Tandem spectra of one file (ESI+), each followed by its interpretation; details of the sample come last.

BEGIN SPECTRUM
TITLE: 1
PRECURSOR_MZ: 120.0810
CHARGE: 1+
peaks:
77.0397 15,
78.0429 3,
81.0343 5,
91.0545 46 [C7H7+ loss of CH3N],
92.0584 3,
93.0657 4,
95.0496 7,
102.0471 11 [C8H6+•],
103.0543 100 [C8H7+ loss of NH3],
104.0573 18,
105.0450 23,
118.0644 13,
120.0812 22
END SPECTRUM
The ion is C8H10N+. Possibly formed in the source. Eluted at 0.5 min.

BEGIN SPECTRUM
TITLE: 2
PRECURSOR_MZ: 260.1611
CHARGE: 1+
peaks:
83.0613 30 [C4H7N2+ loss of C7H15NO4],
84.0449 93 [C4H6NO+ loss of C7H16N2O3],
84.0810 59 [C5H10N+ loss of C6H12N2O4],
86.0966 100 [C5H12N+ loss of C6H10N2O4],
101.0706 11 [C4H9N2O+ loss of C7H13NO3],
129.0653 30 [C5H9N2O2+ loss of C6H13NO2],
129.1017 31,
130.0866 76 [C6H12NO2+ loss of C5H10N2O2],
132.1024 42 [C6H14NO2+ loss of C5H8N2O2],
141.0654 11 [C6H9N2O2+ loss of C5H13NO2],
147.1122 29 [C6H15N2O2+ loss of C5H7NO2],
196.1446 40 [C10H18N3O+ loss of CH2O2 + H2O],
197.1283 45 [C10H17N2O2+ loss of CH5NO2],
242.1511 40 [C11H20N3O3+ loss of H2O]
END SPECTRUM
Ion C11H22N3O4+, likely [M+H]+ of C11H21N3O4; structure open. Class: Carboxylic acids and derivatives. Eluted at 0.6 min.

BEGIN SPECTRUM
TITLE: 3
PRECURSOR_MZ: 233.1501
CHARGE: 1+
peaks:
74.0606 74 [C3H8NO+ loss of C7H13NO3],
84.0448 13 [C4H6NO+ loss of C6H15NO3],
84.0814 46 [C5H10N+ loss of C5H11NO4],
86.0968 100 [C5H12N+ loss of C5H9NO4],
87.1003 8,
110.0718 15,
115.0495 8 [C4H7N2O2+ loss of C6H14O2],
129.1033 14,
130.0868 20 [C6H12NO2+ loss of C4H9NO2],
132.1014 40 [C6H14NO2+ loss of C4H7NO2],
142.1236 18 [C8H16NO+ loss of C2H5NO3],
147.1126 7 [C6H15N2O2+ loss of C4H6O2],
155.1186 12 [C8H15N2O+ loss of C2H6O3],
187.1434 10 [C9H19N2O2+ loss of CH2O2]
END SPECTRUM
Ion C10H21N2O4+, likely [M+H]+ of C10H20N2O4; structure open. Class: Carboxylic acids and derivatives. Eluted at 0.6 min.
Chance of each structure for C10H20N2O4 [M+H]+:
- Thr-Ile, CCC(C)C(NC(=O)C(N)C(C)O)C(=O)O 18%
- Threonylleucine, CC(C)CC(NC(=O)C(N)C(C)O)C(=O)O 6%
- other 76%

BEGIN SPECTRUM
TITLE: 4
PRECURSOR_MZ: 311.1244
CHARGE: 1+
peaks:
84.0447 19 [C4H6NO+],
91.0548 5 [C7H7+ benzyl/tropylium],
95.0489 4 [C6H7O+],
110.0702 5,
119.0489 24 [C8H7O+ loss of C6H12N2O5],
123.0446 49 [C7H7O2+ loss of C7H12N2O4],
130.0496 9 [C5H8NO3+ loss of C9H11NO3],
136.0755 100,
137.0793 8,
147.0443 22 [C9H7O2+ loss of C5H12N2O4],
165.0543 58 [C9H9O3+ loss of C5H10N2O3],
182.0807 13 [C9H12NO3+ loss of C5H7NO3],
202.0865 14 [C12H12NO2+ loss of C2H7NO4],
248.0913 8 [C13H14NO4+ loss of CH5NO2]
END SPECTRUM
[M+H]+ of Glutamyltyrosine (C14H18N2O6); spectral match. NC(CCC(=O)NC(Cc1ccc(O)cc1)C(=O)O)C(=O)O. Class: Organic acids and derivatives / Carboxylic acids and derivatives. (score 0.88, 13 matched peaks). Eluted at 0.6 min.

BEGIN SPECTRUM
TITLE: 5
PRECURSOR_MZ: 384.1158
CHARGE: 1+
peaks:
136.0620 15 [C5H6N5+ protonated adenine],
148.0616 3,
162.0777 24 [C7H8N5+],
188.0572 15 [C8H6N5O+ loss of C6H12O7],
192.0519 16 [C7H6N5O2+ loss of C7H12O6],
206.0680 11 [C8H8N5O2+ loss of C6H10O6],
234.0626 15 [C9H8N5O3+ loss of C5H10O5],
252.0733 100 [C9H10N5O4+ loss of C5H8O4],
253.0756 10,
384.1169 2 [precursor]
END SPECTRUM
S-N6-succinyladenosine, C14H17N5O8, [M+H]+, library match (level 2). SMILES O=C(O)C(CC(=O)O)Nc1ncnc2c1ncn2C1OC(CO)C(O)C1O. Class: Nucleosides, nucleotides, and analogues > Purine nucleosides. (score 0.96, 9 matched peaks). Eluted at 0.7 min.

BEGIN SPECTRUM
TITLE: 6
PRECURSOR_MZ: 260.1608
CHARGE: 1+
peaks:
83.0626 11,
84.0448 45 [C4H6NO+ loss of C7H16N2O3],
84.0820 32,
86.0965 100 [C5H12N+ loss of C6H10N2O4],
87.1015 11,
129.0634 9,
129.1004 19,
130.0865 49 [C6H12NO2+ loss of C5H10N2O2],
132.1007 25,
143.1174 52 [C7H15N2O+ loss of C4H7NO3],
147.1124 21 [C6H15N2O2+ loss of C5H7NO2],
175.1196 10,
197.1289 24 [C10H17N2O2+ loss of CH5NO2],
242.1517 17
END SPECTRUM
Ion C11H22N3O4+, likely [M+H]+ of C11H21N3O4; structure open. Class: Carboxylic acids and derivatives. Eluted at 0.7 min.
Chance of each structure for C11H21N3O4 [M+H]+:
- Gly-Ile-Ala, CCC(C)C(NC(=O)CN)C(=O)NC(C)C(=O)O 9%
- Gly-Ala-Ile, CCC(C)C(NC(=O)C(C)NC(=O)CN)C(=O)O 6%
- Ala-Gly-Ile, CCC(C)C(NC(=O)CNC(=O)C(C)N)C(=O)O 4%
- Gly-Leu-Ala, CC(C)CC(NC(=O)CN)C(=O)NC(C)C(=O)O 3%
- other 78%

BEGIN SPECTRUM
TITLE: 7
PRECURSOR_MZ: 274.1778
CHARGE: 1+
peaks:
70.0665 7,
84.0450 6 [C4H6NO+ loss of C8H18N2O3],
84.0810 9 [C5H10N+ loss of C7H14N2O4],
86.0969 100 [C5H12N+ loss of C7H12N2O4],
110.0698 8,
116.0711 6 [C5H10NO2+ loss of C7H14N2O2],
129.1042 5,
130.0856 14 [C6H12NO2+ loss of C6H12N2O2],
147.1133 10 [C6H15N2O2+ loss of C6H9NO2],
157.1346 49 [C8H17N2O+ loss of C4H7NO3],
159.0790 5,
161.0932 6 [C6H13N2O3+ loss of C6H11NO],
175.1182 20,
203.1408 11
END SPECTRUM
Ion C12H24N3O4+, likely [M+H]+ of C12H23N3O4; structure open. Class: Polypeptides. Eluted at 0.7 min.
Chance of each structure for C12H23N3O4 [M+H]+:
- Ile-Ala-Ala, CCC(C)C(N)C(=O)NC(C)C(=O)NC(C)C(=O)O 15%
- Leu-Ala-Ala, CC(C)CC(N)C(=O)NC(C)C(=O)NC(C)C(=O)O 11%
- other 74%

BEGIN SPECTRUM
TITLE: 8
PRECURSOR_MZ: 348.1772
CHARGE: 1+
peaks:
70.0659 18 [C4H8N+],
84.0444 16 [C4H6NO+],
86.0970 35 [C5H12N+],
102.0550 38 [C4H8NO2+],
126.0555 49 [C6H8NO2+],
132.1014 28 [C6H14NO2+],
141.1027 19 [C7H13N2O+],
144.0659 34 [C6H10NO3+],
154.0494 29 [C7H8NO3+ loss of C7H18N2O4],
171.0779 33,
173.1311 16,
189.0867 100 [C7H13N2O4+ loss of C7H13NO3],
197.1297 32 [C10H17N2O2+ loss of C4H9NO5],
279.1338 34
END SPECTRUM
Ion C14H26N3O7+, likely [M+H]+ of C14H25N3O7; structure open. Eluted at 0.9 min.

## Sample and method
Organism: Mus musculus
Mass spectrometer: impact
Preparation in this study: C18 reversed-phase UHPLC, Bruker Maxis Impact QTOF, positive polarity data-dependent MS/MS; 5 µL injection; samples in 96-well plates.
Sample: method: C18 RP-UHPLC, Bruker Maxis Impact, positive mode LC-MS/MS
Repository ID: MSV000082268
